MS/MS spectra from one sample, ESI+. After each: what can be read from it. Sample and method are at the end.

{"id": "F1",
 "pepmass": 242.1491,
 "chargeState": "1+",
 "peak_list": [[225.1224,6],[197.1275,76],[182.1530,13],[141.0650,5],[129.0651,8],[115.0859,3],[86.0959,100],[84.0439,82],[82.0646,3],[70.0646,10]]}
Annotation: Ion formula C11H20N3O3+; adduct and structure open. Likely class: Carboxylic acids and derivatives. Retention 3.0 min. Energy setting: 35.
Assigned peaks: 70.0646 C4H8N+ | 84.0439 C4H6NO+ | 86.0959 C5H12N+ | 129.0651 C5H9N2O2+ | 141.0650 C6H9N2O2+ | 197.1275 C10H17N2O2+ (loss of CH3NO) | 225.1224 C11H17N2O3+ (loss of NH3)

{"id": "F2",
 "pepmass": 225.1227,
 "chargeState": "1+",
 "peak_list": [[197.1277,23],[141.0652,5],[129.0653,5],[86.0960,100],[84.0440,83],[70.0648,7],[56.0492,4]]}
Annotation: Ion formula C11H17N2O3+; adduct and structure open. Likely class: Carboxylic acids and derivatives. Retention 3.0 min. Energy setting: 35.
Assigned peaks: 56.0492 C3H6N+ | 70.0648 C4H8N+ | 84.0440 C4H6NO+ | 86.0960 C5H12N+ | 129.0653 C5H9N2O2+ (loss of C6H8O) | 141.0652 C6H9N2O2+ (loss of C5H8O) | 197.1277 C10H17N2O2+ (loss of CO)

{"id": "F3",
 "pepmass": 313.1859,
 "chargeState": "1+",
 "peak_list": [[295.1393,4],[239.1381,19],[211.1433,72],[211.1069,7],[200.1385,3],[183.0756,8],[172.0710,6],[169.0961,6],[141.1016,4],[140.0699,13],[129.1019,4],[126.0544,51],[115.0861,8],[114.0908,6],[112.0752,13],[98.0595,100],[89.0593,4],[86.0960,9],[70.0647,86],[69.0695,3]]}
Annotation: Likely formula C14H24N4O4 ([M+H]+, ion C14H25N4O4+). Likely class: Carboxylic acids and derivatives. Retention 3.0 min. Energy setting: 35.
Assigned peaks: 70.0647 C4H8N+ | 86.0960 C5H12N+ | 98.0595 C5H8NO+ | 112.0752 C6H10NO+ | 114.0908 C6H12NO+ | 115.0861 C5H11N2O+ | 126.0544 C6H8NO2+ | 129.1019 C6H13N2O+ | 140.0699 C7H10NO2+ | 169.0961 C8H13N2O2+ | 172.0710 C6H10N3O3+ | 183.0756 C8H11N2O3+ | 211.1069 C10H15N2O3+ | 211.1433 C11H19N2O2+ | 239.1381 C12H19N2O3+ (loss of C2H6N2O)
Possible structures for C14H24N4O4 [M+H]+ (probability): CC(C)CC(NC(=O)C1CCCN1C=O)C(=O)NCC(N)=O 0.12 | CCC(C)C(NC(=O)C1CCCN1C=O)C(=O)NCC(N)=O (in silico) 0.04 | other 0.84

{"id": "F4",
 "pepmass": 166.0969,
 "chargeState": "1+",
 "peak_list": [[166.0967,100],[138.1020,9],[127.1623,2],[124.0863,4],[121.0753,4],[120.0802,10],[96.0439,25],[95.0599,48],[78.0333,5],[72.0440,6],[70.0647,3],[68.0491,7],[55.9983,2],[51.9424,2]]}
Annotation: Likely formula C8H11N3O ([M+H]+, ion C8H12N3O+). Retention 3.0 min. Energy setting: 35.
Assigned peaks: 68.0491 C4H6N+ (loss of C4H6N2O) | 70.0647 C4H8N+ (loss of C4H4N2O) | 72.0440 C3H6NO+ (loss of C5H6N2) | 78.0333 C5H4N+ (loss of C3H8N2O) | 95.0599 C5H7N2+ (loss of C3H5NO) | 96.0439 C5H6NO+ (loss of C3H6N2) | 121.0753 C7H9N2+ (loss of CH3NO) | 124.0863 C6H10N3+ (loss of C2H2O) | 138.1020 C7H12N3+ (loss of CO) | 166.0967 C8H12N3O+ precursor

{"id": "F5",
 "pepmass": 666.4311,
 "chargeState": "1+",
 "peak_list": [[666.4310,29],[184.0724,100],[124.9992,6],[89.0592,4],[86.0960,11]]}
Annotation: Lipid PC 25:1;O2 (C33H64NO10P, [M+H]+); chains and positions are not fixed. Retention 3.0 min. Energy setting: 35.
Assigned peaks: 86.0960 C5H12N+ | 124.9992 C2H6O4P+ | 184.0724 C5H15NO4P+ | 666.4310 C33H65NO10P+ precursor

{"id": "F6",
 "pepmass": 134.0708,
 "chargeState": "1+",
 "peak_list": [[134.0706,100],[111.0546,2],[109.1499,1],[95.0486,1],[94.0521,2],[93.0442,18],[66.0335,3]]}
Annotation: Ion formula C7H8N3+; adduct and structure open. Retention 3.0 min. Energy setting: 35.
Assigned peaks: 66.0335 C4H4N+ (loss of C3H4N2) | 93.0442 C5H5N2+ (loss of C2H3N) | 134.0706 C7H8N3+ precursor

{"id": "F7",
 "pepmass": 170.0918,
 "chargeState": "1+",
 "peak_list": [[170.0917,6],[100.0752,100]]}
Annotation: Likely formula C7H11N3O2 ([M+H]+, ion C7H12N3O2+). Retention 3.0 min. Energy setting: 35.
Assigned peaks: 100.0752 C5H10NO+ (loss of C2H2N2O) | 170.0917 C7H12N3O2+ precursor
Possible structures for C7H11N3O2 [M+H]+ (probability): COC1CC2C(=O)N=C(N)N2C1 0.46 | other 0.54

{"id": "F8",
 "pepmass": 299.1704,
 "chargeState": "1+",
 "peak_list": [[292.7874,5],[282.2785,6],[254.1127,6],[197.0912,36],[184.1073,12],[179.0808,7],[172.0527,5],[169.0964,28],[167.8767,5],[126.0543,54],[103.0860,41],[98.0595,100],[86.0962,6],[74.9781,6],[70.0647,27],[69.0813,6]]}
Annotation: Likely formula C13H22N4O4 ([M+H]+, ion C13H23N4O4+). Likely class: Carboxylic acids and derivatives. Retention 3.0 min. Energy setting: 35.
Assigned peaks: 70.0647 C4H8N+ | 86.0962 C5H12N+ | 98.0595 C5H8NO+ | 103.0860 C4H11N2O+ | 126.0543 C6H8NO2+ | 169.0964 C8H13N2O2+ | 179.0808 C9H11N2O2+ | 184.1073 C8H14N3O2+ | 197.0912 C9H13N2O3+ | 254.1127 C11H16N3O4+ (loss of C2H7N)

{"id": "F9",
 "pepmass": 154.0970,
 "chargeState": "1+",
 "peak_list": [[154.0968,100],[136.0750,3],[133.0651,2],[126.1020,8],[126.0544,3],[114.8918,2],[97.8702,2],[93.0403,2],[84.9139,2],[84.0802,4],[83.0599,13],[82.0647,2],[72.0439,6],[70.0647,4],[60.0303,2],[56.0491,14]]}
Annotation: Ion formula C7H12N3O+; adduct and structure open. Retention 3.1 min. Energy setting: 35.
Assigned peaks: 56.0491 C3H6N+ (loss of C4H6N2O) | 70.0647 C4H8N+ (loss of C3H4N2O) | 72.0439 C3H6NO+ (loss of C4H6N2) | 82.0647 C5H8N+ (loss of C2H4N2O) | 83.0599 C4H7N2+ (loss of C3H5NO) | 84.0802 C5H10N+ (loss of C2H2N2O) | 126.1020 C6H12N3+ (loss of CO) | 154.0968 C7H12N3O+ precursor

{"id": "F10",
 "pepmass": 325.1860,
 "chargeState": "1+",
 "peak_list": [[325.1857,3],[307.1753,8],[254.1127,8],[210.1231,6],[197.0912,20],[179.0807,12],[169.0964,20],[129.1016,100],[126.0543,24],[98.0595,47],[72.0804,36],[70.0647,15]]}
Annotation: Likely formula C15H24N4O4 ([M+H]+, ion C15H25N4O4+). Likely class: Carboxylic acids and derivatives. Retention 3.1 min. Energy setting: 35.
Assigned peaks: 70.0647 C4H8N+ | 72.0804 C4H10N+ | 98.0595 C5H8NO+ | 126.0543 C6H8NO2+ | 129.1016 C6H13N2O+ | 169.0964 C8H13N2O2+ | 179.0807 C9H11N2O2+ | 197.0912 C9H13N2O3+ | 210.1231 C10H16N3O2+ | 254.1127 C11H16N3O4+ (loss of C4H9N) | 307.1753 C15H23N4O3+ (loss of H2O) | 325.1857 C15H25N4O4+ precursor
Possible structures for C15H24N4O4 [M+H]+ (probability): CC(NC(=O)C1CCCN1C=O)C(=O)NCC(=O)N1CCCC1 (in silico) 0.16 | other 0.84

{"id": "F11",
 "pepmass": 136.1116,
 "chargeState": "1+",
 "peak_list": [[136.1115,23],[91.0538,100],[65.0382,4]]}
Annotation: Ion formula C9H14N+; adduct and structure open. Likely class: Benzene and substituted derivatives. Retention 3.1 min. Energy setting: 35.
Assigned peaks: 91.0538 C7H7+ (loss of C2H7N) | 136.1115 C9H14N+ precursor

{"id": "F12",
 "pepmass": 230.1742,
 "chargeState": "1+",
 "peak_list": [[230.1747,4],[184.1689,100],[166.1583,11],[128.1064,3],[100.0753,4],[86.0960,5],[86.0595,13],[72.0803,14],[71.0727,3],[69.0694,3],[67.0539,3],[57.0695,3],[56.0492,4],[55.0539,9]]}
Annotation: Likely formula C12H23NO3 ([M+H]+, ion C12H24NO3+). Likely class: Carboxylic acids and derivatives. Retention 3.1 min. Energy setting: 35.
Assigned peaks: 55.0539 C4H7+ | 72.0803 C4H10N+ | 86.0595 C4H8NO+ | 86.0960 C5H12N+ | 166.1583 C11H20N+ (loss of CH2O2 + H2O) | 184.1689 C11H22NO+ (loss of CH2O2) | 230.1747 C12H24NO3+ precursor

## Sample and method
Organism: Homo sapiens
Mass spectrometer: Obitrap ID-X Tribrid
Run details: time: 2-10 days (fresh, pre-placement); clinical group: deceased body donor; decomposition stage: Fresh; method: HILIC, positive ESI, metabolomics; material: tibial bone
Data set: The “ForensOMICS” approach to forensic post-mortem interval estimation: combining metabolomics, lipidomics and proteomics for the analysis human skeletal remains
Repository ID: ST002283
